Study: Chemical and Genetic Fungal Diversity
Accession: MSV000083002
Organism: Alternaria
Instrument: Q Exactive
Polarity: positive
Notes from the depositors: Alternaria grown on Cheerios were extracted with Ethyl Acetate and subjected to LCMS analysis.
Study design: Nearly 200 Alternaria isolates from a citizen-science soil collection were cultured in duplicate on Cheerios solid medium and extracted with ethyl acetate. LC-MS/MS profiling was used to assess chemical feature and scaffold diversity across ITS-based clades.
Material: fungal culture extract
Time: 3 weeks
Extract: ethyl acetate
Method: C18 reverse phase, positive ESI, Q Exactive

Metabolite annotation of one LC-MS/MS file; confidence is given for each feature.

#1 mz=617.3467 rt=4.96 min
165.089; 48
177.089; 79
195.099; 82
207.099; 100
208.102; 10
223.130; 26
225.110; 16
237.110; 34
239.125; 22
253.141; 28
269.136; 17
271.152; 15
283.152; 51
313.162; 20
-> Not annotated.

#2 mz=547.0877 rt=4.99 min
217.050; 7 (C12H9O4+)
243.065; 3 (C14H11O4+)
245.045; 3 (C13H9O5+)
271.060; 4 (C15H11O5+)
272.068; 5 (C15H12O5+•)
273.040; 15 (C14H9O6+)
273.076; 9
275.055; 20 (C14H11O6+)
385.274; 5
461.087; 4 (C25H17O9+ (C3H2O3 lost))
485.124; 6
498.058; 3 (C27H14O10+•)
529.279; 3
547.087; 100 (C28H19O12+ (precursor))
-> Likely formula C28H18O12 ([M+H]+, ion C28H19O12+).
Ranked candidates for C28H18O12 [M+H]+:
- Verrulactone B, COc1cc(O)c2c(=O)oc3c(-c4c(O)c(O)cc5oc(=O)c6c(O)cc(OC)cc6c45)c(O)c(O)cc3c2c1 (0.14)
- Ustilaginoidin C, O=c1cc(CO)oc2cc3c(-c4c(O)cc(O)c5c(O)c6c(=O)cc(CO)oc6cc45)c(O)cc(O)c3c(O)c12 (0.05)
- none of these (0.81)

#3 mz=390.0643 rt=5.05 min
252.011; 6
256.043; 9 (C14H10NO2S+ (C4H6O5 lost))
284.037; 15 (C15H10NO3S+ (C3H6O4 lost))
297.009; 3
312.032; 46 (C16H10NO4S+ (C2H6O3 lost))
313.036; 5
330.043; 4
358.038; 74 (C17H12NO6S+ (CH4O lost))
359.041; 8
372.053; 100 (C18H14NO6S+ (H2O lost))
373.057; 13
376.048; 50 (C17H14NO7S+ (CH2 lost))
377.052; 6
390.064; 69 (C18H16NO7S+ (precursor))
-> Likely formula C18H15NO7S ([M+H]+, ion C18H16NO7S+).

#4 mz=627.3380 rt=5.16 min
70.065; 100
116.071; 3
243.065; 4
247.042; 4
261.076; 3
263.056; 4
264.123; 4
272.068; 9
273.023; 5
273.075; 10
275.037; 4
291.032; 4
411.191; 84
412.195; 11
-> Unassigned.

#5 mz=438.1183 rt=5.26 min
151.039; 8 (C8H7O3+)
193.050; 35 (C10H9O4+)
235.060; 25 (C12H11O5+)
247.060; 13 (C13H11O5+ (C10H9NO3 lost))
306.076; 5 (C18H12NO4+ (C5H8O4 lost))
334.071; 9 (C19H12NO5+ (C4H8O3 lost))
361.094; 6
364.118; 6 (C21H18NO5+ (C2H2O3 lost))
377.089; 7
392.113; 11 (C22H18NO6+ (CH2O2 lost))
394.199; 27
420.108; 100 (C23H18NO7+ (H2O lost))
421.111; 15
438.120; 47 (C23H20NO8+ (precursor))
-> The ion is C23H20NO8+.

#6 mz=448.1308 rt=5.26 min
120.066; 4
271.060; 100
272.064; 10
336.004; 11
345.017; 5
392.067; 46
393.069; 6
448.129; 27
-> Not annotated.

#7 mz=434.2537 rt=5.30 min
74.060; 23 (C3H8NO+)
81.070; 25 (C6H9+)
102.055; 30 (C4H8NO2+)
120.066; 68 (C4H10NO3+)
135.044; 26 (C8H7O2+)
213.164; 31 (C16H21+)
251.180; 27 (C19H23+ (C5H13NO6 lost))
253.195; 22 (C19H25+ (C5H11NO6 lost))
269.190; 22 (C19H25O+ (C5H11NO5 lost))
271.206; 100 (C19H27O+ (C5H9NO5 lost))
297.185; 19 (C20H25O2+ (C4H11NO4 lost))
378.051; 27
398.235; 23
416.243; 48 (C24H34NO5+ (H2O lost))
-> Likely formula C24H35NO6 ([M+H]+, ion C24H36NO6+).

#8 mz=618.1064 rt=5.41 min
226.105; 17 (C9H15F3NO2+)
296.056; 22
301.016; 91
314.048; 13
323.158; 54
342.043; 21
360.054; 20
471.210; 62
549.106; 28
554.089; 14 (C19H20ClF3N5O9+ (CH2O2 + H2O lost))
582.085; 100 (C20H20ClF3N5O10+ (2 H2O lost))
583.088; 18
600.095; 91 (C20H22ClF3N5O11+ (H2O lost))
601.099; 16
-> C20H24ClF3N5O12+ fits the precursor and fragments; [M+H]+ of C20H23ClF3N5O12. Structure not assigned.

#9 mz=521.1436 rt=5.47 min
151.039; 7 (C8H7O3+)
190.063; 17 (C11H10O3+•)
191.070; 10 (C11H11O3+)
217.050; 39 (C12H9O4+)
232.073; 32 (C13H12O4+•)
233.081; 100 (C13H13O4+)
234.084; 7
272.068; 14 (C15H12O5+•)
461.123; 16 (C26H21O8+ (C2H4O2 lost))
503.135; 22 (C28H23O9+ (H2O lost))
504.138; 3
521.143; 5 (C28H25O10+ (precursor))
-> The ion is C28H25O10+.

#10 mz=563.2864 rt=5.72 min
70.065; 100 (C4H8N+)
96.081; 11 (C6H10N+)
120.081; 36 (C8H10N+)
146.096; 13 (C10H12N+)
217.134; 62 (C13H17N2O+)
222.128; 12 (C16H16N+)
245.129; 21 (C14H17N2O2+)
251.139; 12 (C13H19N2O3+)
269.150; 28 (C13H21N2O4+)
388.223; 10 (C21H30N3O4+ (C10H9NO2 lost))
416.218; 18 (C22H30N3O5+ (C9H9NO lost))
421.212; 14 (C25H29N2O4+ (C6H10N2O2 lost))
438.239; 11 (C25H32N3O4+ (C6H7NO2 lost))
535.292; 31 (C30H39N4O5+ (CO lost))
-> Likely formula C31H38N4O6 ([M+H]+, ion C31H39N4O6+). Class: Peptidomimetics.
Ranked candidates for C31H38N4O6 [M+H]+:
- CC1NC(=O)C(C(C)C)OC(=O)C(Cc2ccccc2)NC(=O)C(Cc2ccccc2)NC(=O)C2CCCN2C1=O (in silico) (0.21)
- COC(=O)CCCCC1NC(=O)C2CCCN2C(=O)C(Cc2ccccc2)NC(=O)C(Cc2ccccc2)NC1=O (0.03)
- none of these (0.76)

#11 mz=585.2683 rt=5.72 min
138.053; 1 (C5H9NNaO2+)
194.079; 2 (C8H13NNaO3+)
219.074; 5 (C9H12N2NaO3+)
291.132; 11 (C13H20N2NaO4+)
320.137; 1 (C17H19N3NaO2+)
366.142; 11 (C18H21N3NaO4+)
367.146; 1
382.137; 1 (C18H21N3NaO5+)
392.194; 3 (C21H27N3NaO3+ (C10H11NO3 lost))
438.200; 12 (C22H29N3NaO5+ (C9H9NO lost))
439.204; 2
513.210; 5 (C27H30N4NaO5+ (C4H8O lost))
557.273; 2 (C30H38N4NaO5+ (CO lost))
585.268; 100 (C31H38N4NaO6+ (precursor))
-> Likely formula C31H38N4O6 ([M+Na]+, ion C31H38N4NaO6+).

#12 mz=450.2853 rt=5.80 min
71.086; 7 (C5H11+)
81.070; 6 (C6H9+)
85.065; 7 (C5H9O+)
95.086; 6 (C7H11+)
97.101; 10 (C7H13+)
99.081; 8 (C6H11O+)
113.060; 6 (C6H9O2+)
120.045; 100 (C7H6NO+)
125.096; 12 (C8H13O+)
138.055; 69 (C7H8NO2+)
189.112; 13 (C9H17O4+)
253.195; 8 (C19H25+ (C6H15NO6 lost))
277.217; 8 (C18H29O2+ (C7H11NO4 lost))
431.315; 7
-> Likely formula C25H39NO6 ([M+H]+, ion C25H40NO6+).
